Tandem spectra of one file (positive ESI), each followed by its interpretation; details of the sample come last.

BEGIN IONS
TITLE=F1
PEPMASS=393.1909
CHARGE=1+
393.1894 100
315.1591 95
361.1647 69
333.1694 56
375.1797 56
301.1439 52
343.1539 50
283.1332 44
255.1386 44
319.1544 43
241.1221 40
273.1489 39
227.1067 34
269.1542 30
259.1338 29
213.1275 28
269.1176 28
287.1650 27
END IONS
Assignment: Likely formula C21H28O7 ([M+H]+, ion C21H29O7+). (p = 0.87). RT 17.5 min.
Peaks:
  393.1894 = C21H29O7+ precursor
  375.1797 = C21H27O6+ (H2O lost)
  361.1647 = C20H25O6+ (CH4O lost)
  343.1539 = C20H23O5+ (CH6O2 lost)
  333.1694 = C19H25O5+ (C2H4O2 lost)
  319.1544 = C18H23O5+ (C3H6O2 lost)
  315.1591 = C19H23O4+ (C2H6O3 lost)
  301.1439 = C18H21O4+ (C3H8O3 lost)
  287.1650 = C18H23O3+
  283.1332 = C18H19O3+
  273.1489 = C17H21O3+
  269.1542 = C18H21O2+
  259.1338 = C16H19O3+
  255.1386 = C17H19O2+
  241.1221 = C16H17O2+
  227.1067 = C15H15O2+
  213.1275 = C15H17O+

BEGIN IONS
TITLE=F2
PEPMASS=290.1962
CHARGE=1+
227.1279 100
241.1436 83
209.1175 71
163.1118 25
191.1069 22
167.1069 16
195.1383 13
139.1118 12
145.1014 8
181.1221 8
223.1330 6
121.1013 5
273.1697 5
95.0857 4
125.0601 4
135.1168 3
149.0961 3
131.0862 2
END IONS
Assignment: The ion is C14H28NO5+. (p = 1.00). RT 17.6 min.
Peaks:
  273.1697 = C14H25O5+ (NH3 lost)
  241.1436 = C13H21O4+ (CH7NO lost)
  227.1279 = C12H19O4+ (C2H9NO lost)
  223.1330 = C13H19O3+ (CH9NO2 lost)
  209.1175 = C12H17O3+ (C2H11NO2 lost)
  195.1383 = C12H19O2+ (C2H9NO3 lost)
  191.1069 = C12H15O2+ (C2H13NO3 lost)
  181.1221 = C11H17O2+
  163.1118 = C11H15O+
  145.1014 = C11H13+
  139.1118 = C9H15O+
  121.1013 = C9H13+

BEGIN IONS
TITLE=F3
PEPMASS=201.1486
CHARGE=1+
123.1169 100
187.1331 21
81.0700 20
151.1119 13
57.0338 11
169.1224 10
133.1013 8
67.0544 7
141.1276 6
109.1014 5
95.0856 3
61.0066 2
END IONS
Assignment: The ion is C11H21O3+. (p = 1.00). RT 17.6 min.
Peaks:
  187.1331 = C10H19O3+ (CH2 lost)
  169.1224 = C10H17O2+ (CH4O lost)
  151.1119 = C10H15O+ (CH6O2 lost)
  141.1276 = C9H17O+ (C2H4O2 lost)
  133.1013 = C10H13+ (CH8O3 lost)
  123.1169 = C9H15+ (C2H6O3 lost)
  109.1014 = C8H13+ (C3H8O3 lost)
  81.0700 = C6H9+
  67.0544 = C5H7+
  57.0338 = C3H5O+

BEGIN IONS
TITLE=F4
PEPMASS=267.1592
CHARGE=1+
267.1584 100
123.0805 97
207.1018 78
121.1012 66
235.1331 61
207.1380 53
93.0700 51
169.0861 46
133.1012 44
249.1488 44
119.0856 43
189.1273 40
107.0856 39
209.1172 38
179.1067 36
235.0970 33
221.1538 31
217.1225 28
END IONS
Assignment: The ion is C15H23O4+. (p = 1.00). RT 17.5 min.
Peaks:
  267.1584 = C15H23O4+ precursor
  249.1488 = C15H21O3+ (H2O lost)
  235.1331 = C14H19O3+ (CH4O lost)
  221.1538 = C14H21O2+ (CH2O2 lost)
  217.1225 = C14H17O2+ (CH6O2 lost)
  209.1172 = C12H17O3+ (C3H6O lost)
  207.1380 = C13H19O2+ (C2H4O2 lost)
  207.1018 = C12H15O3+ (C3H8O lost)
  189.1273 = C13H17O+ (C2H6O3 lost)
  179.1067 = C11H15O2+ (C4H8O2 lost)
  169.0861 = C9H13O3+ (C6H10O lost)
  133.1012 = C10H13+
  123.0805 = C8H11O+
  121.1012 = C9H13+
  119.0856 = C9H11+
  107.0856 = C8H11+
  93.0700 = C7H9+

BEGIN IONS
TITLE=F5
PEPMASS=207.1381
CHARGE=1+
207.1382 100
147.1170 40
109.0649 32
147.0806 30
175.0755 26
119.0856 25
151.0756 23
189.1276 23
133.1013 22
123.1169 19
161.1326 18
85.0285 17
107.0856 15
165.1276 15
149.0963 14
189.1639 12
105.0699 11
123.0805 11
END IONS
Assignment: The ion is C13H19O2+. (p = 1.00) Co-elutes with F4, which gives this ion as a fragment: possibly formed in the source. RT 17.5 min.
Peaks:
  207.1382 = C13H19O2+ precursor
  189.1276 = C13H17O+ (H2O lost)
  165.1276 = C11H17O+ (C2H2O lost)
  161.1326 = C12H17+ (CH2O2 lost)
  151.0756 = C9H11O2+ (C4H8 lost)
  149.0963 = C10H13O+ (C3H6O lost)
  147.1170 = C11H15+ (C2H4O2 lost)
  147.0806 = C10H11O+ (C3H8O lost)
  133.1013 = C10H13+ (C3H6O2 lost)
  123.1169 = C9H15+ (C4H4O2 lost)
  123.0805 = C8H11O+ (C5H8O lost)
  119.0856 = C9H11+ (C4H8O2 lost)
  109.0649 = C7H9O+ (C6H10O lost)
  107.0856 = C8H11+
  105.0699 = C8H9+
  85.0285 = C4H5O2+

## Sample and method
Source given for the study: environmental samples
Sample metadata: extract: PPL solid-phase extraction; method: laboratory 24; material: algae extract 45% in marine DOM
Data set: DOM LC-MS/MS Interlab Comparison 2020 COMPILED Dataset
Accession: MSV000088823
